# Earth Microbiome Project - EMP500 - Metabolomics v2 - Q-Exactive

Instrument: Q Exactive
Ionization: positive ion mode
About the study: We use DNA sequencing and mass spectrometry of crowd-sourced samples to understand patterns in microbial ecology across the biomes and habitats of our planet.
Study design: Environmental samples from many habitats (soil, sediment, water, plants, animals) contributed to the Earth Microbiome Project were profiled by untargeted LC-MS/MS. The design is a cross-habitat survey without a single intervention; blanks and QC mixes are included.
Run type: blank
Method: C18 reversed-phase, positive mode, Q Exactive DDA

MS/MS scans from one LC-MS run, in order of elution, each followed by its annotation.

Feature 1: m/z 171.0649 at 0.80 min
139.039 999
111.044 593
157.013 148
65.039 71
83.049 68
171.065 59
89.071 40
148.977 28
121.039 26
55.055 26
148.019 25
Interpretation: C8H11O4+; most likely C8H10O4 as [M+H]+. No structure assigned. Estimated probability 0.92.
Peak formulas, by exact mass: m/z 171.065 C8H11O4+ precursor | m/z 139.039 C7H7O3+ (CH4O lost) | m/z 111.044 C6H7O2+ (C2H4O2 lost) | m/z 83.049 C5H7O+ (C3H4O3 lost) | m/z 65.039 C5H5+

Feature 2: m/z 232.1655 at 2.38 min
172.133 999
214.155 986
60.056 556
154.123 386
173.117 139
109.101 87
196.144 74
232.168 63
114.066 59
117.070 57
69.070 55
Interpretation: C10H22N3O3+; most likely C10H21N3O3 as [M+H]+. No structure assigned. Estimated probability 0.93.
Peak formulas, by exact mass: m/z 232.168 C10H22N3O3+ precursor | m/z 214.155 C10H20N3O2+ (H2O lost) | m/z 196.144 C10H18N3O+ (2 H2O lost) | m/z 173.117 C9H17O3+ (CH5N3 lost) | m/z 172.133 C9H18NO2+ (CH4N2O lost) | m/z 154.123 C9H16NO+ (CH6N2O2 lost) | m/z 117.070 C9H9+ | m/z 114.066 C4H8N3O+ | m/z 109.101 C8H13+ | m/z 69.070 C5H9+

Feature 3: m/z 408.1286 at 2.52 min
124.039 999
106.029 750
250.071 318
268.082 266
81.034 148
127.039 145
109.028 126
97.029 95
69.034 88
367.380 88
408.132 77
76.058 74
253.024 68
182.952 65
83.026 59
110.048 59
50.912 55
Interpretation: C19H22NO9+; most likely C19H21NO9 as [M+H]+. No structure assigned. Class: Organooxygen compounds. Estimated probability 0.97.
Peak formulas, by exact mass: m/z 408.132 C19H22NO9+ precursor | m/z 268.082 C12H14NO6+ | m/z 250.071 C12H12NO5+ | m/z 127.039 C6H7O3+ | m/z 124.039 C6H6NO2+ | m/z 109.028 C6H5O2+ | m/z 106.029 C6H4NO+ | m/z 97.029 C5H5O2+ | m/z 81.034 C5H5O+ | m/z 69.034 C4H5O+
Structure candidates for C19H21NO9 [M+H]+, most likely first: COc1cc(O)ccc1OC1OC(COC(=O)c2cccnc2)C(O)C(O)C1O (in silico): 0.10 | COc1cc(OC2OC(COC(=O)c3cccnc3)C(O)C(O)C2O)ccc1O (in silico): 0.04 | none of these: 0.86

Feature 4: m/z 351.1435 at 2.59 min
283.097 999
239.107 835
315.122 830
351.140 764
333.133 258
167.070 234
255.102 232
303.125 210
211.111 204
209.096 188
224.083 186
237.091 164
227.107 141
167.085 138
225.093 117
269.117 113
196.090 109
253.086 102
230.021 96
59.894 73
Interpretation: Formula C18H22O7 ([M+H]+), rings plus double bonds: 8. No structure assigned.
Peak formulas, by exact mass: m/z 351.140 C18H23O7+ precursor | m/z 333.133 C18H21O6+ (H2O lost) | m/z 315.122 C18H19O5+ (2 H2O lost) | m/z 283.097 C17H15O4+ (CH8O3 lost) | m/z 269.117 C17H17O3+ (CH6O4 lost) | m/z 255.102 C16H15O3+ (C2H8O4 lost) | m/z 253.086 C16H13O3+ (C2H10O4 lost) | m/z 239.107 C16H15O2+ | m/z 237.091 C16H13O2+ | m/z 227.107 C15H15O2+ | m/z 224.083 C15H12O2+• | m/z 211.111 C15H15O+ | m/z 209.096 C15H13O+ | m/z 167.085 C13H11+ | m/z 167.070 C9H11O3+

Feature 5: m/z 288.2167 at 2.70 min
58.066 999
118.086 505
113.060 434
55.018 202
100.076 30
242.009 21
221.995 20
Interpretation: Composition C15H30NO4+; not identified further. Estimated probability 0.98.
Peak formulas, by exact mass: m/z 118.086 C5H12NO2+ | m/z 113.060 C6H9O2+ | m/z 58.066 C3H8N+ | m/z 55.018 C3H3O+

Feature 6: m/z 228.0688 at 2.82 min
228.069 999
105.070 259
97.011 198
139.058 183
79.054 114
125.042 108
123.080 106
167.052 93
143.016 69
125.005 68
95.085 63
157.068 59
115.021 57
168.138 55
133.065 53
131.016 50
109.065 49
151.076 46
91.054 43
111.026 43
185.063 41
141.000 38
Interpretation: Ion formula probably C10H14NO3S+. Estimated probability 0.76.
Peak formulas, by exact mass: m/z 228.069 C10H14NO3S+ precursor | m/z 185.063 C9H13O2S+ (HNCO lost) | m/z 167.052 C9H11OS+ (CH3NO2 lost) | m/z 157.068 C8H13OS+ (C2HNO2 lost) | m/z 151.076 C9H11O2+ (CH3NOS lost) | m/z 143.016 C6H7O2S+ (C4H7NO lost) | m/z 141.000 C6H5O2S+ (C4H9NO lost) | m/z 139.058 C8H11S+ (C2H3NO3 lost) | m/z 133.065 C9H9O+ (CH5NO2S lost) | m/z 131.016 C5H7O2S+ (C5H7NO lost) | m/z 125.042 C7H9S+ | m/z 125.005 C6H5OS+ | m/z 123.080 C8H11O+ | m/z 115.021 C5H7OS+ | m/z 111.026 C6H7S+ | m/z 109.065 C7H9O+ | m/z 105.070 C8H9+ | m/z 97.011 C5H5S+ | m/z 95.085 C7H11+ | m/z 91.054 C7H7+ | m/z 79.054 C6H7+

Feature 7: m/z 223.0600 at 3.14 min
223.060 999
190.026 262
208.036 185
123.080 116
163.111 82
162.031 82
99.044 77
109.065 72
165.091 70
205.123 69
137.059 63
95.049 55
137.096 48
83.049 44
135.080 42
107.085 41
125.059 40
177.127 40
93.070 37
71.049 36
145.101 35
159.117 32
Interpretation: C11H11O5+; most likely C11H10O5 as [M+H]+. No structure assigned. Estimated probability 0.95.
Peak formulas, by exact mass: m/z 223.060 C11H11O5+ precursor | m/z 208.036 C10H8O5+• | m/z 190.026 C10H6O4+• | m/z 162.031 C9H6O3+• | m/z 137.059 C8H9O2+ (C3H2O3 lost) | m/z 135.080 C9H11O+ (C2O4 lost) | m/z 125.059 C7H9O2+ (C4H2O3 lost) | m/z 123.080 C8H11O+ (C3O4 lost) | m/z 109.065 C7H9O+ | m/z 107.085 C8H11+ | m/z 99.044 C5H7O2+ | m/z 95.049 C6H7O+ | m/z 93.070 C7H9+ | m/z 83.049 C5H7O+ | m/z 71.049 C4H7O+
Structure candidates for C11H10O5 [M+H]+, most likely first: Fraxidin, COc1cc2ccc(=O)oc2c(O)c1OC: 0.06 | Isofraxidin, COc1cc2ccc(=O)oc2c(OC)c1O: 0.05 | 6-hydroxy-7,8-dimethoxycoumarin, COc1c(O)cc2ccc(=O)oc2c1OC: 0.03 | none of these: 0.86

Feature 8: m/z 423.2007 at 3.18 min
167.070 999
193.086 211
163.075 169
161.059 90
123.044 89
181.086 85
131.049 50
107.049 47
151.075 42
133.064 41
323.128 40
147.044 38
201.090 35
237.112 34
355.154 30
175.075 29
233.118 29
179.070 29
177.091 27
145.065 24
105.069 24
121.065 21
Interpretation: Composition C22H31O8+; not identified further. Class: Dibenzylbutane lignans. Estimated probability 1.00.
Peak formulas, by exact mass: m/z 323.128 C20H19O4+ | m/z 193.086 C11H13O3+ | m/z 181.086 C10H13O3+ | m/z 167.070 C9H11O3+ | m/z 163.075 C10H11O2+ | m/z 161.059 C10H9O2+ | m/z 151.075 C9H11O2+ | m/z 133.064 C9H9O+ | m/z 131.049 C9H7O+ | m/z 123.044 C7H7O2+ | m/z 107.049 C7H7O+

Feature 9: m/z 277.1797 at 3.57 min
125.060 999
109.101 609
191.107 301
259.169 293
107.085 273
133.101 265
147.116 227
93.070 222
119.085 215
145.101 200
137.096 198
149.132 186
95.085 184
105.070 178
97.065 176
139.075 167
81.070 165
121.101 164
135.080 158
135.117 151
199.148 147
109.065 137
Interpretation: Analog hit: Dihydroartemisinin | CC1CCC2C(C)C(O)OC3OC4(C)CCC1C32OO4 | [M+H-2H2O]+ | delta +28.0313 | +C2H4. Ion formula C17H25O3+. The link is tentative.
Peak formulas, by exact mass: m/z 259.169 C17H23O2+ (H2O lost) | m/z 199.148 C15H19+ (C2H6O3 lost) | m/z 191.107 C12H15O2+ (C5H10O lost) | m/z 149.132 C11H17+ | m/z 147.116 C11H15+ | m/z 145.101 C11H13+ | m/z 137.096 C9H13O+ | m/z 135.117 C10H15+ | m/z 135.080 C9H11O+ | m/z 133.101 C10H13+ | m/z 125.060 C7H9O2+ | m/z 121.101 C9H13+ | m/z 119.085 C9H11+ | m/z 109.101 C8H13+ | m/z 109.065 C7H9O+ | m/z 107.085 C8H11+ | m/z 105.070 C8H9+ | m/z 97.065 C6H9O+ | m/z 95.085 C7H11+ | m/z 93.070 C7H9+ | m/z 81.070 C6H9+

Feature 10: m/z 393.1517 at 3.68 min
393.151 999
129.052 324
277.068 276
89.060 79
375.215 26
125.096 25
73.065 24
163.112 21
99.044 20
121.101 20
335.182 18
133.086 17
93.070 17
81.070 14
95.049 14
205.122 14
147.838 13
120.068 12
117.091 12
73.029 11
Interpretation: C18H26NaO8+; most likely C18H26O8 as [M+Na]+. No structure assigned. Class: Benzene and substituted derivatives. Estimated probability 0.95.
Peak formulas, by exact mass: m/z 393.151 C18H26NaO8+ precursor | m/z 277.068 C12H14NaO6+ | m/z 205.122 C13H17O2+ | m/z 163.112 C11H15O+ | m/z 133.086 C6H13O3+ | m/z 129.052 C4H10NaO3+ | m/z 125.096 C8H13O+ | m/z 121.101 C9H13+ | m/z 99.044 C5H7O2+ | m/z 95.049 C6H7O+ | m/z 93.070 C7H9+ | m/z 89.060 C4H9O2+ | m/z 81.070 C6H9+ | m/z 73.065 C4H9O+
Structure candidates for C18H26O8 [M+Na]+, most likely first: CCOCCOCCOC(=O)c1ccccc1C(=O)OCCOCCO (in silico): 0.18 | none of these: 0.82

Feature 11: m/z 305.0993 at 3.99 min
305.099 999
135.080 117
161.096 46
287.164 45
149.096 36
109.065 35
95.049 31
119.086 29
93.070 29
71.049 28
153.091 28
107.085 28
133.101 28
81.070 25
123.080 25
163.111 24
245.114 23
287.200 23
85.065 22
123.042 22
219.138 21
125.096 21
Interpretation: Composition C14H18NaO6+; not identified further. This ion alone may not settle the call. Estimated probability 0.93.
Peak formulas, by exact mass: m/z 305.099 C14H18NaO6+ precursor | m/z 163.111 C11H15O+ | m/z 161.096 C11H13O+ | m/z 153.091 C9H13O2+ | m/z 149.096 C10H13O+ | m/z 135.080 C9H11O+ | m/z 133.101 C10H13+ | m/z 125.096 C8H13O+ | m/z 123.080 C8H11O+ | m/z 123.042 C5H8NaO2+ | m/z 119.086 C9H11+ | m/z 109.065 C7H9O+ | m/z 107.085 C8H11+ | m/z 95.049 C6H7O+ | m/z 93.070 C7H9+ | m/z 85.065 C5H9O+ | m/z 81.070 C6H9+ | m/z 71.049 C4H7O+

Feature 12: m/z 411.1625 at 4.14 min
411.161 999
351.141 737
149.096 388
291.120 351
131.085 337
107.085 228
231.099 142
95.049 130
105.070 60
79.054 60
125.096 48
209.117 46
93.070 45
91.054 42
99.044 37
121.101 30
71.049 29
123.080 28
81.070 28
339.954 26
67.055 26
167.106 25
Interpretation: C18H28NaO9+; most likely C18H28O9 as [M+Na]+. No structure assigned. Estimated probability 0.98.
Peak formulas, by exact mass: m/z 411.161 C18H28NaO9+ precursor | m/z 351.141 C16H24NaO7+ (C2H4O2 lost) | m/z 291.120 C14H20NaO5+ | m/z 231.099 C12H16NaO3+ | m/z 209.117 C12H17O3+ | m/z 149.096 C10H13O+ | m/z 131.085 C10H11+ | m/z 125.096 C8H13O+ | m/z 121.101 C9H13+ | m/z 107.085 C8H11+ | m/z 105.070 C8H9+ | m/z 99.044 C5H7O2+ | m/z 95.049 C6H7O+ | m/z 93.070 C7H9+ | m/z 91.054 C7H7+ | m/z 79.054 C6H7+
Structure candidates for C18H28O9 [M+Na]+, most likely first: CC(=O)OCC(OC(C)=O)C1(C)CCC(C(C)(COC(C)=O)OC(C)=O)O1: 0.19 | CC(=O)OCC(C)C(OC(C)=O)C1OC(OC(C)=O)CC(OC(C)=O)C1C: 0.03 | CC(=O)OC(C)CC(CC(CC(CC=O)OC(C)=O)OC(C)=O)OC(C)=O (in silico): 0.03 | none of these: 0.75

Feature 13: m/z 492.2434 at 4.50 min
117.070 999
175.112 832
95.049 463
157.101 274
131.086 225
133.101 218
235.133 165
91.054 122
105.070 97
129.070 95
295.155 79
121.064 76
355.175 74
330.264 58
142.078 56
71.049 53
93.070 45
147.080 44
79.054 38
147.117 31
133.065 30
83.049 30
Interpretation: C22H38NO11+; most likely C22H34O11 as [M+NH4]+. No structure assigned. Estimated probability 0.89.
Peak formulas, by exact mass: m/z 355.175 C18H27O7+ | m/z 330.264 C18H36NO4+ | m/z 295.155 C16H23O5+ | m/z 235.133 C14H19O3+ | m/z 175.112 C12H15O+ | m/z 157.101 C12H13+ | m/z 147.080 C10H11O+ | m/z 133.101 C10H13+ | m/z 131.086 C10H11+ | m/z 129.070 C10H9+ | m/z 121.064 C8H9O+ | m/z 117.070 C9H9+ | m/z 105.070 C8H9+ | m/z 95.049 C6H7O+ | m/z 93.070 C7H9+ | m/z 91.054 C7H7+ | m/z 71.049 C4H7O+

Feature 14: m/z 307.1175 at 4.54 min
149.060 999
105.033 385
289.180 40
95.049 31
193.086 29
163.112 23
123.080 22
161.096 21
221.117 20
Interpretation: Composition C16H19O6+; not identified further. Estimated probability 0.99.
Peak formulas, by exact mass: m/z 149.060 C9H9O2+ | m/z 105.033 C7H5O+

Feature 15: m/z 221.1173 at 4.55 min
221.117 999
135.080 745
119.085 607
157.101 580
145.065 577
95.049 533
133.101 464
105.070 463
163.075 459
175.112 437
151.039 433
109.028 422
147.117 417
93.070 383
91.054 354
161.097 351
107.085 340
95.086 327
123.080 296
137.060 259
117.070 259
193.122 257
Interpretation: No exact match. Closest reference: Dihydroartemisinin, CC1CCC2C(C)C(O)OC3OC4(C)CCC1C32OO4 ([M+H-2H2O]+ 249.1485), shifted by -28.0313 (-C2H4). Ion formula C13H17O3+. The scaffold is a hypothesis.
Peak formulas, by exact mass: m/z 221.117 C13H17O3+ precursor | m/z 193.122 C12H17O2+ (CO lost) | m/z 175.112 C12H15O+ (CH2O2 lost) | m/z 163.075 C10H11O2+ (C3H6O lost) | m/z 161.097 C11H13O+ (C2H4O2 lost) | m/z 157.101 C12H13+ (CH2O2 + H2O lost) | m/z 147.117 C11H15+ (C2H2O3 lost) | m/z 145.065 C10H9O+ (C3H8O2 lost) | m/z 137.060 C8H9O2+ (C5H8O lost) | m/z 135.080 C9H11O+ (C4H6O2 lost) | m/z 133.101 C10H13+ (C3H4O3 lost) | m/z 123.080 C8H11O+ (C5H6O2 lost) | m/z 119.085 C9H11+ | m/z 117.070 C9H9+ | m/z 109.028 C6H5O2+ | m/z 107.085 C8H11+ | m/z 105.070 C8H9+ | m/z 95.086 C7H11+ | m/z 95.049 C6H7O+ | m/z 93.070 C7H9+ | m/z 91.054 C7H7+

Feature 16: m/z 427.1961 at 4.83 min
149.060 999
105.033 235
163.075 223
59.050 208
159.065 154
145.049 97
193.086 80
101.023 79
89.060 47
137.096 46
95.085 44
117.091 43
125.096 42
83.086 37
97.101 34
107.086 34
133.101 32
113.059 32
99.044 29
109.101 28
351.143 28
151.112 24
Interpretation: Ion formula probably C21H31O9+. This ion alone may not settle the call. Estimated probability 0.70.
Peak formulas, by exact mass: m/z 193.086 C11H13O3+ | m/z 163.075 C10H11O2+ | m/z 159.065 C7H11O4+ | m/z 149.060 C9H9O2+ | m/z 145.049 C6H9O4+ | m/z 137.096 C9H13O+ | m/z 125.096 C8H13O+ | m/z 117.091 C6H13O2+ | m/z 105.033 C7H5O+ | m/z 101.023 C4H5O3+ | m/z 95.085 C7H11+ | m/z 89.060 C4H9O2+ | m/z 59.050 C3H7O+

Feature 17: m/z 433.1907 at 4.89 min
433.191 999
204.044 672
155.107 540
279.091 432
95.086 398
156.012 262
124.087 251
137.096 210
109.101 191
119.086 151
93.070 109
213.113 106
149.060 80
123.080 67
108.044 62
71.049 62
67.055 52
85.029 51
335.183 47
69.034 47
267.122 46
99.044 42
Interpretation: C21H29N4O4S+; most likely C21H28N4O4S as [M+H]+. No structure assigned. Estimated probability 0.97.
Peak formulas, by exact mass: m/z 433.191 C21H29N4O4S+ precursor | m/z 279.091 C12H15N4O2S+ | m/z 156.012 C6H6NO2S+ | m/z 155.107 C9H15O2+ | m/z 149.060 C9H9O2+ | m/z 137.096 C9H13O+ | m/z 124.087 C6H10N3+ | m/z 123.080 C8H11O+ | m/z 119.086 C9H11+ | m/z 109.101 C8H13+ | m/z 108.044 C6H6NO+ | m/z 99.044 C5H7O2+ | m/z 95.086 C7H11+ | m/z 93.070 C7H9+ | m/z 85.029 C4H5O2+ | m/z 71.049 C4H7O+ | m/z 69.034 C4H5O+ | m/z 67.055 C5H7+

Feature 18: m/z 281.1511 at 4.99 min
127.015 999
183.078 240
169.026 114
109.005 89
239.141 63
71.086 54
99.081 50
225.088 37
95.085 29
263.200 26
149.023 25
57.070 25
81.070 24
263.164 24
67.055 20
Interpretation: Composition C17H22NaO2+; not identified further. This ion alone may not settle the call. Estimated probability 0.91.
Peak formulas, by exact mass: m/z 239.141 C15H20NaO+ (C2H2O lost) | m/z 183.078 C11H12NaO+ (C6H10O lost) | m/z 169.026 C9H6NaO2+ | m/z 127.015 C7H4NaO+ | m/z 99.081 C6H11O+ | m/z 71.086 C5H11+

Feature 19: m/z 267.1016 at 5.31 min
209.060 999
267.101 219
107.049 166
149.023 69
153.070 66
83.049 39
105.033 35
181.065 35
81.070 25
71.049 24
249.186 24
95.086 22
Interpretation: Composition C17H15O3+; not identified further. Estimated probability 0.99.
Peak formulas, by exact mass: m/z 267.101 C17H15O3+ precursor | m/z 209.060 C14H9O2+ (C3H6O lost) | m/z 153.070 C12H9+ | m/z 149.023 C8H5O3+ | m/z 107.049 C7H7O+

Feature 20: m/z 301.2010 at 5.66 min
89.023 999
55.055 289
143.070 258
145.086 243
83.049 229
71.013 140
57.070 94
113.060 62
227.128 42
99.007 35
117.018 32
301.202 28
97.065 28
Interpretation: Composition C16H29O5+; not identified further. Estimated probability 0.95.
Peak formulas, by exact mass: m/z 301.202 C16H29O5+ precursor | m/z 227.128 C12H19O4+ (C4H10O lost) | m/z 145.086 C7H13O3+ | m/z 143.070 C7H11O3+ | m/z 113.060 C6H9O2+ | m/z 89.023 C3H5O3+ | m/z 83.049 C5H7O+ | m/z 71.013 C3H3O2+ | m/z 57.070 C4H9+ | m/z 55.055 C4H7+
Structure candidates for C16H28O5 [M+H]+, most likely first: C=C(C)COC(CC(=O)OCCCC)C(=O)OCCCC (in silico): 0.07 | C=CCCOC(CC(=O)OCCCC)C(=O)OCCCC (in silico): 0.03 | none of these: 0.90

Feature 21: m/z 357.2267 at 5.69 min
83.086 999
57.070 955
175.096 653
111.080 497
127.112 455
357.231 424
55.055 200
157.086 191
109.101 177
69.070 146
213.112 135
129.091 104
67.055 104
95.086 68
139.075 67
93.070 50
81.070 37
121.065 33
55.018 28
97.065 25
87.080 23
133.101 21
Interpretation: Ion formula probably C19H33O6+. Estimated probability 0.69.
Peak formulas, by exact mass: m/z 213.112 C11H17O4+ | m/z 175.096 C8H15O4+ | m/z 157.086 C8H13O3+ | m/z 139.075 C8H11O2+ | m/z 129.091 C7H13O2+ | m/z 127.112 C8H15O+ | m/z 111.080 C7H11O+ | m/z 109.101 C8H13+ | m/z 95.086 C7H11+ | m/z 93.070 C7H9+ | m/z 83.086 C6H11+ | m/z 69.070 C5H9+ | m/z 67.055 C5H7+ | m/z 57.070 C4H9+ | m/z 55.055 C4H7+

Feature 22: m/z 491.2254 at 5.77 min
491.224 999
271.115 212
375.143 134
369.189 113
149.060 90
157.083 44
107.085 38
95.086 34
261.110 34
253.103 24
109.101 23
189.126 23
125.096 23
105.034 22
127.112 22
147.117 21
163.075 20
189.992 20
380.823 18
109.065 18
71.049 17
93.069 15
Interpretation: C24H36NaO9+; most likely C24H36O9 as [M+Na]+. No structure assigned. Class: Benzene and substituted derivatives. Estimated probability 0.92.
Peak formulas, by exact mass: m/z 491.224 C24H36NaO9+ precursor | m/z 369.189 C17H30NaO7+ | m/z 271.115 C11H20NaO6+ | m/z 261.110 C13H18NaO4+ | m/z 189.126 C13H17O+ | m/z 163.075 C10H11O2+ | m/z 157.083 C6H14NaO3+ | m/z 149.060 C9H9O2+ | m/z 147.117 C11H15+ | m/z 127.112 C8H15O+ | m/z 125.096 C8H13O+ | m/z 109.101 C8H13+ | m/z 109.065 C7H9O+ | m/z 107.085 C8H11+ | m/z 105.034 C7H5O+ | m/z 95.086 C7H11+ | m/z 93.069 C7H9+ | m/z 71.049 C4H7O+

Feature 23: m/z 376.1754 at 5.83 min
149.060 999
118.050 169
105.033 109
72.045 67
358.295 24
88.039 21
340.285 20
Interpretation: Composition C20H26NO6+; not identified further. Estimated probability 0.98.
Peak formulas, by exact mass: m/z 149.060 C9H9O2+ | m/z 105.033 C7H5O+

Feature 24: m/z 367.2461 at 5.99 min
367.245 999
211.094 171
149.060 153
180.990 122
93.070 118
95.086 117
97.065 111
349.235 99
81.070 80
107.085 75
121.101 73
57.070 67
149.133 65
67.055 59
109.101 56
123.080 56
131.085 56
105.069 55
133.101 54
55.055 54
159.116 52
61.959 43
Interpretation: C19H36NaO5+; most likely C19H36O5 as [M+Na]+. No structure assigned. Estimated probability 0.92.
Peak formulas, by exact mass: m/z 367.245 C19H36NaO5+ precursor | m/z 349.235 C19H34NaO4+ (H2O lost) | m/z 211.094 C9H16NaO4+ | m/z 159.116 C12H15+ | m/z 149.060 C9H9O2+ | m/z 133.101 C10H13+ | m/z 131.085 C10H11+ | m/z 123.080 C8H11O+ | m/z 121.101 C9H13+ | m/z 109.101 C8H13+ | m/z 107.085 C8H11+ | m/z 105.069 C8H9+ | m/z 97.065 C6H9O+ | m/z 95.086 C7H11+ | m/z 93.070 C7H9+ | m/z 81.070 C6H9+ | m/z 67.055 C5H7+ | m/z 57.070 C4H9+ | m/z 55.055 C4H7+

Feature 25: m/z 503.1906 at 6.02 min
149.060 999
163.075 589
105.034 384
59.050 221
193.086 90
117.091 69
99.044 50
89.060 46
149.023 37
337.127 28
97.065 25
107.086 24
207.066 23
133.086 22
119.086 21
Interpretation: Ion formula probably C26H31O10+. Class: Benzene and substituted derivatives. Estimated probability 0.83.
Peak formulas, by exact mass: m/z 193.086 C11H13O3+ | m/z 163.075 C10H11O2+ | m/z 149.060 C9H9O2+ | m/z 117.091 C6H13O2+ | m/z 105.034 C7H5O+ | m/z 99.044 C5H7O2+ | m/z 89.060 C4H9O2+ | m/z 59.050 C3H7O+
